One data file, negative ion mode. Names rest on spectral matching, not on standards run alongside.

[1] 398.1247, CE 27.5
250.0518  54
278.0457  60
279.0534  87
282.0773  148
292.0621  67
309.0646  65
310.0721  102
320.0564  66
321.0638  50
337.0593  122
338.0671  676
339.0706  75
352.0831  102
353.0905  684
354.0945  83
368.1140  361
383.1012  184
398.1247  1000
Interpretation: C21H20NO7-; most likely C21H21NO7 as [M-H]-. No structure assigned. Estimated probability 0.99.
Peaks: 250.0518: C15H8NO3-; 279.0534: C16H9NO4-•; 282.0773: C16H12NO4-; 292.0621: C17H10NO4-; 310.0721: C17H12NO5-; 320.0564: C18H10NO5-; 337.0593: C18H11NO6-•; 338.0671: C18H12NO6-; 352.0831: C19H14NO6-; 353.0905: C19H15NO6-•; 368.1140: C20H18NO6-; 383.1012: C20H17NO7-•; 398.1247: C21H20NO7- (precursor)

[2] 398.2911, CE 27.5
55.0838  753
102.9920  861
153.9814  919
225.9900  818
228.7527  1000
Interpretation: Not annotated.

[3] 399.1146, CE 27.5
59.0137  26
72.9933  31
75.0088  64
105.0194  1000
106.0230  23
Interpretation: Best ion formula, uncertain: C14H23O13-. Estimated probability 0.82.
Peaks: 75.0088: C2H3O3-; 105.0194: C3H5O4-

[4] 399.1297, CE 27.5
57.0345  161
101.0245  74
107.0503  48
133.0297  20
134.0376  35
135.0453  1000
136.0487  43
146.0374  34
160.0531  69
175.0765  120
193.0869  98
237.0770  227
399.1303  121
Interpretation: C18H23O10-; most likely C18H24O10 as [M-H]-. No structure assigned. Class: Organooxygen compounds. Estimated probability 0.99.
Peaks: 57.0345: C3H5O-; 101.0245: C4H5O3-; 107.0503: C7H7O-; 135.0453: C8H7O2-; 175.0765: C11H11O2-; 193.0869: C11H13O3-; 237.0770: C12H13O5-; 399.1303: C18H23O10- (precursor)

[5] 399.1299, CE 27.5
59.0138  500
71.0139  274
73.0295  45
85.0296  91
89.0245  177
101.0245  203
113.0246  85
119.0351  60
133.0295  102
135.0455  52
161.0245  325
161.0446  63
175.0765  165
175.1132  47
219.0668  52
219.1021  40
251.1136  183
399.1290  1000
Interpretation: C18H23O10-; most likely C18H24O10 as [M-H]-. No structure assigned. Estimated probability 0.85.
Peaks: 59.0138: C2H3O2-; 71.0139: C3H3O2-; 73.0295: C3H5O2-; 85.0296: C4H5O2-; 89.0245: C3H5O3-; 101.0245: C4H5O3-; 113.0246: C5H5O3-; 119.0351: C4H7O4-; 133.0295: C8H5O2-; 135.0455: C8H7O2-; 161.0245: C9H5O3-; 175.0765: C11H11O2-; 175.1132: C12H15O-; 219.0668: C12H11O4-; 219.1021: C13H15O3-; 251.1136: C10H19O7-; 399.1290: C18H23O10- (precursor)

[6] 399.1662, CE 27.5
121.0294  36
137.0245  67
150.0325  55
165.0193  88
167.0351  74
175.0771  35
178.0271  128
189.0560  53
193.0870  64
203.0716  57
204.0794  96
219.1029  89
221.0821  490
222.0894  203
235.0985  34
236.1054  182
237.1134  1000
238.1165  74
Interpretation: C19H27O9-; most likely C19H28O9 as [M-H]-. No structure assigned. Estimated probability 0.98.
Peaks: 137.0245: C7H5O3-; 165.0193: C8H5O4-; 167.0351: C8H7O4-; 178.0271: C9H6O4-•; 189.0560: C11H9O3-; 193.0870: C11H13O3-; 203.0716: C12H11O3-; 219.1029: C13H15O3-; 221.0821: C12H13O4-; 222.0894: C12H14O4-•; 236.1054: C13H16O4-•; 237.1134: C13H17O4-

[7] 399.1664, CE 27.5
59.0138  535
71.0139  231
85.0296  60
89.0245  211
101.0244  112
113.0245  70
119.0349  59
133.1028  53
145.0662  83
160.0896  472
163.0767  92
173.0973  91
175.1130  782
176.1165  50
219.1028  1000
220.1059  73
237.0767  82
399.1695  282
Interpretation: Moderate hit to Hexose +, CC1=CC(=O)CC(C)(C)C1(O)C=CC(=O)COC1OC(CO)C(O)C(O)C1O; C19H28O9 as [M-H]-. The formula is firmer than the structure. Belongs to Lipids and lipid-like molecules / Fatty Acyls. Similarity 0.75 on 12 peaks.
Peaks: 59.0138: C2H3O2-; 71.0139: C3H3O2-; 85.0296: C4H5O2-; 89.0245: C3H5O3-; 101.0244: C4H5O3-; 113.0245: C5H5O3-; 119.0349: C4H7O4-; 160.0896: C11H12O-•; 173.0973: C12H13O-; 175.1130: C12H15O-; 219.1028: C13H15O3-; 399.1695: C19H27O9- (precursor)

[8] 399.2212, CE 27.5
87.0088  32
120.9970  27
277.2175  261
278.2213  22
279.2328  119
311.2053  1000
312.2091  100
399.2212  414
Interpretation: Formula only (level 4): C21H36O5S, [M-H]-.
Peaks: 277.2175: C18H29O2-; 279.2328: C18H31O2-; 311.2053: C18H31O2S-; 399.2212: C21H35O5S- (precursor)

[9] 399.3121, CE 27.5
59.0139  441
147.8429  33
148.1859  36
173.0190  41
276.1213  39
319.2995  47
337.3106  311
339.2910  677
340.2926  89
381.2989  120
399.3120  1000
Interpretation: Composition C23H43O5-; not identified further. Estimated probability 1.00.
Peaks: 59.0139: C2H3O2-; 319.2995: C22H39O-; 337.3106: C22H41O2-; 339.2910: C21H39O3-; 399.3120: C23H43O5- (precursor)

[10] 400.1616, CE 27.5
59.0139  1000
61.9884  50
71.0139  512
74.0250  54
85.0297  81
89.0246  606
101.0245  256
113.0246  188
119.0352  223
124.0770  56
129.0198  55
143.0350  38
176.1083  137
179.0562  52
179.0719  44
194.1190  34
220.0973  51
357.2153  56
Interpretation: Composition C18H26NO9-; not identified further. Estimated probability 0.98.
Peaks: 59.0139: C2H3O2-; 71.0139: C3H3O2-; 74.0250: C2H4NO2-; 85.0297: C4H5O2-; 89.0246: C3H5O3-; 101.0245: C4H5O3-; 113.0246: C5H5O3-; 119.0352: C4H7O4-; 124.0770: C7H10NO-; 129.0198: C5H5O4-; 176.1083: C11H14NO-; 179.0562: C6H11O6-; 179.0719: C10H11O3-; 220.0973: C12H14NO3-

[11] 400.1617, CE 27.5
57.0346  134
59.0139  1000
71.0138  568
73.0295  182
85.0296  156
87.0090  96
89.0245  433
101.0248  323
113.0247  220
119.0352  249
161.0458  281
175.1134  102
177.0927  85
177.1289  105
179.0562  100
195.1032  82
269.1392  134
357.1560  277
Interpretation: Composition C18H26NO9-; not identified further. Estimated probability 0.98.
Peaks: 57.0346: C3H5O-; 59.0139: C2H3O2-; 71.0138: C3H3O2-; 73.0295: C3H5O2-; 85.0296: C4H5O2-; 87.0090: C3H3O3-; 89.0245: C3H5O3-; 101.0248: C4H5O3-; 113.0247: C5H5O3-; 119.0352: C4H7O4-; 161.0458: C6H9O5-; 175.1134: C12H15O-; 177.0927: C11H13O2-; 177.1289: C12H17O-; 179.0562: C6H11O6-; 195.1032: C11H15O3-; 269.1392: C14H21O5-; 357.1560: C17H25O8-

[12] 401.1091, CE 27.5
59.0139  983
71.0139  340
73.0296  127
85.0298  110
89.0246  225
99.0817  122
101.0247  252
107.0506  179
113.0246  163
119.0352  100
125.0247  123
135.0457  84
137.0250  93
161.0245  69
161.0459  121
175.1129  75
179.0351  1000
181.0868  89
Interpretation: C17H21O11-; most likely C17H22O11 as [M-H]-. No structure assigned. Estimated probability 0.81.
Peaks: 59.0139: C2H3O2-; 71.0139: C3H3O2-; 73.0296: C3H5O2-; 85.0298: C4H5O2-; 89.0246: C3H5O3-; 99.0817: C6H11O-; 101.0247: C4H5O3-; 107.0506: C7H7O-; 113.0246: C5H5O3-; 119.0352: C4H7O4-; 125.0247: C6H5O3-; 135.0457: C8H7O2-; 137.0250: C7H5O3-; 161.0245: C9H5O3-; 161.0459: C6H9O5-; 175.1129: C12H15O-; 179.0351: C9H7O4-; 181.0868: C10H13O3-

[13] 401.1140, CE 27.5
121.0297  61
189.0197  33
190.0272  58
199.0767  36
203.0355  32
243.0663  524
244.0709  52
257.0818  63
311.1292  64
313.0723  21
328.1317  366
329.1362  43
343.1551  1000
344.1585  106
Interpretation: Unassigned.

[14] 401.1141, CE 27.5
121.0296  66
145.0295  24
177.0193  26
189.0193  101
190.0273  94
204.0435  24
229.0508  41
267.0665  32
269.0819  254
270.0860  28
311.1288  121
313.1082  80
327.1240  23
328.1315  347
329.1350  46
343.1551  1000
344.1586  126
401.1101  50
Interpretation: No annotation.

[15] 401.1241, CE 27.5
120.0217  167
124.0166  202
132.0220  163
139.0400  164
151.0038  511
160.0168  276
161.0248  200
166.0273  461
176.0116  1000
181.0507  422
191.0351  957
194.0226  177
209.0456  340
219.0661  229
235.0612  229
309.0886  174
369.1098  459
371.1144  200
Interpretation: C21H21O8-; most likely C21H22O8 as [M-H]-. No structure assigned. Estimated probability 0.97.
Peaks: 120.0217: C7H4O2-•; 124.0166: C6H4O3-•; 139.0400: C7H7O3-; 161.0248: C9H5O3-; 166.0273: C8H6O4-•; 181.0507: C9H9O4-; 191.0351: C10H7O4-; 194.0226: C9H6O5-•; 209.0456: C10H9O5-; 219.0661: C12H11O4-; 235.0612: C12H11O5-; 371.1144: C20H19O7-

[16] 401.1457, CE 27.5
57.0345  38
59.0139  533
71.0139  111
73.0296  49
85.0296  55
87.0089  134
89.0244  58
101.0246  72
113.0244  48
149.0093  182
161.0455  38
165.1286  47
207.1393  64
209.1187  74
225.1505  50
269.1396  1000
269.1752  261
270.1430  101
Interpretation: C18H25O10-; most likely C18H26O10 as [M-H]-. No structure assigned. Estimated probability 0.86.
Peaks: 59.0139: C2H3O2-; 71.0139: C3H3O2-; 73.0296: C3H5O2-; 85.0296: C4H5O2-; 87.0089: C3H3O3-; 89.0244: C3H5O3-; 101.0246: C4H5O3-; 113.0244: C5H5O3-; 149.0093: C4H5O6-; 165.1286: C11H17O-; 207.1393: C13H19O2-; 209.1187: C12H17O3-; 225.1505: C13H21O3-; 269.1396: C14H21O5-; 269.1752: C15H25O4-

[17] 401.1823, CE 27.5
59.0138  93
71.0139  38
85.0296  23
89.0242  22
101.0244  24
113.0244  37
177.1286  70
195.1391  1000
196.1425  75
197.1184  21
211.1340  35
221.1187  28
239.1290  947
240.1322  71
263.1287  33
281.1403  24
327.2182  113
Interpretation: C19H29O9-; most likely C19H30O9 as [M-H]-. No structure assigned. Estimated probability 0.98.
Peaks: 59.0138: C2H3O2-; 177.1286: C12H17O-; 195.1391: C12H19O2-; 239.1290: C13H19O4-

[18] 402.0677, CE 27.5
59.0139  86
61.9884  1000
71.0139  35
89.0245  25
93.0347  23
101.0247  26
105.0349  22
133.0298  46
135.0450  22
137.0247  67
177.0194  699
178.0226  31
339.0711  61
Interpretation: Best ion formula, uncertain: C15H16NO12-. Estimated probability 0.57.
Peaks: 59.0139: C2H3O2-; 133.0298: C8H5O2-; 137.0247: C7H5O3-; 177.0194: C9H5O4-

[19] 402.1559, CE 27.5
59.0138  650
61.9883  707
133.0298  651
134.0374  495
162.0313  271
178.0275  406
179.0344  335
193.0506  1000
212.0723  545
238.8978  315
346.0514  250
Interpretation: Best ion formula, uncertain: C21H24NO7-. Estimated probability 0.71.
Peaks: 59.0138: C2H3O2-; 133.0298: C8H5O2-; 134.0374: C8H6O2-•; 178.0275: C9H6O4-•; 179.0344: C9H7O4-; 193.0506: C10H9O4-; 212.0723: C13H10NO2-

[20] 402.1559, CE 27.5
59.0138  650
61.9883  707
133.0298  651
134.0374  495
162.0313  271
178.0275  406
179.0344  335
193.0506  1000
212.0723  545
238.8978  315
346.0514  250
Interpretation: Best ion formula, uncertain: C21H24NO7-. Estimated probability 0.71.
Peaks: 59.0138: C2H3O2-; 133.0298: C8H5O2-; 134.0374: C8H6O2-•; 178.0275: C9H6O4-•; 179.0344: C9H7O4-; 193.0506: C10H9O4-; 212.0723: C13H10NO2-

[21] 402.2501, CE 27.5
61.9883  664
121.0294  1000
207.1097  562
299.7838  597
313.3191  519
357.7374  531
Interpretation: No confident match or formula.

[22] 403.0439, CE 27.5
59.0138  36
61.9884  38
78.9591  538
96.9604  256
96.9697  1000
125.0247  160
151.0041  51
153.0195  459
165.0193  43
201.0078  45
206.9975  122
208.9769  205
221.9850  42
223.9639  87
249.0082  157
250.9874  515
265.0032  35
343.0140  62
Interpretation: Unknown.

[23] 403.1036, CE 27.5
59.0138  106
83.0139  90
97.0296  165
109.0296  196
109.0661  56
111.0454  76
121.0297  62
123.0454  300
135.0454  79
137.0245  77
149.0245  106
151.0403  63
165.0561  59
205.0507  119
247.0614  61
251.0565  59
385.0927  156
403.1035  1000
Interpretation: C20H19O9-; most likely C20H20O9 as [M-H]-. No structure assigned. Class: Flavonoids. Estimated probability 0.99.
Peaks: 59.0138: C2H3O2-; 83.0139: C4H3O2-; 97.0296: C5H5O2-; 109.0296: C6H5O2-; 109.0661: C7H9O-; 111.0454: C6H7O2-; 121.0297: C7H5O2-; 123.0454: C7H7O2-; 135.0454: C8H7O2-; 137.0245: C7H5O3-; 149.0245: C8H5O3-; 151.0403: C8H7O3-; 165.0561: C9H9O3-; 205.0507: C11H9O4-; 247.0614: C13H11O5-; 251.0565: C12H11O6-; 385.0927: C20H17O8-; 403.1035: C20H19O9- (precursor)

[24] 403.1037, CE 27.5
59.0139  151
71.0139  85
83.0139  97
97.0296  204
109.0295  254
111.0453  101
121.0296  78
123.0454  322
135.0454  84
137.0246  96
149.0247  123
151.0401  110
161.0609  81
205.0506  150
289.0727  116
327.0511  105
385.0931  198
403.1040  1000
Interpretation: C20H19O9-; most likely C20H20O9 as [M-H]-. No structure assigned. Class: Flavonoids. Estimated probability 0.99.
Peaks: 59.0139: C2H3O2-; 71.0139: C3H3O2-; 83.0139: C4H3O2-; 97.0296: C5H5O2-; 109.0295: C6H5O2-; 111.0453: C6H7O2-; 121.0296: C7H5O2-; 123.0454: C7H7O2-; 135.0454: C8H7O2-; 137.0246: C7H5O3-; 149.0247: C8H5O3-; 151.0401: C8H7O3-; 161.0609: C10H9O2-; 205.0506: C11H9O4-; 289.0727: C15H13O6-; 327.0511: C17H11O7-; 385.0931: C20H17O8-; 403.1040: C20H19O9- (precursor)

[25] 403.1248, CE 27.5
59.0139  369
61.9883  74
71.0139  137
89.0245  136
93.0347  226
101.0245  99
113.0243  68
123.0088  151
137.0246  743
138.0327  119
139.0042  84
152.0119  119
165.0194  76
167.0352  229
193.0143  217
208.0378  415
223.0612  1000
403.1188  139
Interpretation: C17H23O11-; most likely C17H24O11 as [M-H]-. No structure assigned. Estimated probability 0.98.
Peaks: 59.0139: C2H3O2-; 71.0139: C3H3O2-; 89.0245: C3H5O3-; 93.0347: C6H5O-; 101.0245: C4H5O3-; 113.0243: C5H5O3-; 137.0246: C7H5O3-; 138.0327: C7H6O3-•; 152.0119: C7H4O4-•; 165.0194: C8H5O4-; 167.0352: C8H7O4-; 193.0143: C9H5O5-; 208.0378: C10H8O5-•; 223.0612: C11H11O5-
Structure candidates for C17H24O11 [M-H]-, most likely first: COc1cc(C(=O)C(O)COC2OC(CO)C(O)C(O)C2O)cc(OC)c1O (in silico) (0.20); other (0.80)

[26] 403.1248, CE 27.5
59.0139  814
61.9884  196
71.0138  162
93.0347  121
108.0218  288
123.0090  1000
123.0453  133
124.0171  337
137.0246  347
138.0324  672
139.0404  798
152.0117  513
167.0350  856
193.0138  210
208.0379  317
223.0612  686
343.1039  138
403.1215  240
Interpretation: Composition C17H23O11-; not identified further. Estimated probability 1.00.
Peaks: 59.0139: C2H3O2-; 71.0138: C3H3O2-; 93.0347: C6H5O-; 108.0218: C6H4O2-•; 123.0453: C7H7O2-; 124.0171: C6H4O3-•; 137.0246: C7H5O3-; 138.0324: C7H6O3-•; 139.0404: C7H7O3-; 152.0117: C7H4O4-•; 167.0350: C8H7O4-; 193.0138: C9H5O5-; 208.0379: C10H8O5-•; 223.0612: C11H11O5-; 343.1039: C15H19O9-; 403.1215: C17H23O11- (precursor)

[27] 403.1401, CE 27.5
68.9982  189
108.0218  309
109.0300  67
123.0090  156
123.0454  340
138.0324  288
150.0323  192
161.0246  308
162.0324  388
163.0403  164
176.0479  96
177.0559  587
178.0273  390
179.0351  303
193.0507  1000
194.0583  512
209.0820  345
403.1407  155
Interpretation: Composition C21H23O8-; not identified further. Estimated probability 1.00.
Peaks: 68.9982: C3HO2-; 108.0218: C6H4O2-•; 109.0300: C6H5O2-; 123.0454: C7H7O2-; 138.0324: C7H6O3-•; 150.0323: C8H6O3-•; 161.0246: C9H5O3-; 162.0324: C9H6O3-•; 163.0403: C9H7O3-; 177.0559: C10H9O3-; 178.0273: C9H6O4-•; 179.0351: C9H7O4-; 193.0507: C10H9O4-; 194.0583: C10H10O4-•; 209.0820: C11H13O4-; 403.1407: C21H23O8- (precursor)

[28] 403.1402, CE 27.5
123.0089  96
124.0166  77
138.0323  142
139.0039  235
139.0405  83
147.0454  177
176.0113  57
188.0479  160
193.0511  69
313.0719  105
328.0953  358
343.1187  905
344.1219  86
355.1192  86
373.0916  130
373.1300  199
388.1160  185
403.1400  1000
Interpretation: Composition C21H23O8-; not identified further. Class: Furanoid lignans. Estimated probability 1.00.
Peaks: 138.0323: C7H6O3-•; 139.0405: C7H7O3-; 147.0454: C9H7O2-; 188.0479: C11H8O3-•; 193.0511: C10H9O4-; 313.0719: C17H13O6-; 328.0953: C18H16O6-•; 343.1187: C19H19O6-; 355.1192: C20H19O6-; 373.0916: C19H17O8-; 373.1300: C20H21O7-; 388.1160: C20H20O8-•; 403.1400: C21H23O8- (precursor)

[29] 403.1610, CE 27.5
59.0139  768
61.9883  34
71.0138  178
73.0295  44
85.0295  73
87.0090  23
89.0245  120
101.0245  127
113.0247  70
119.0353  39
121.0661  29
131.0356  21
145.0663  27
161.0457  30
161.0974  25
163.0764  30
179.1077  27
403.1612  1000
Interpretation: Composition C18H27O10-; not identified further. Class: Fatty Acyls. Estimated probability 1.00.
Peaks: 59.0139: C2H3O2-; 71.0138: C3H3O2-; 73.0295: C3H5O2-; 85.0295: C4H5O2-; 89.0245: C3H5O3-; 101.0245: C4H5O3-; 113.0247: C5H5O3-; 119.0353: C4H7O4-; 403.1612: C18H27O10- (precursor)

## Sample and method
Organism listed for the study: Clematis chinensis
Instrument: Q Exactive
Project: Reference metabolome of Clematis chinensis, several tissues, redundant spectra removed
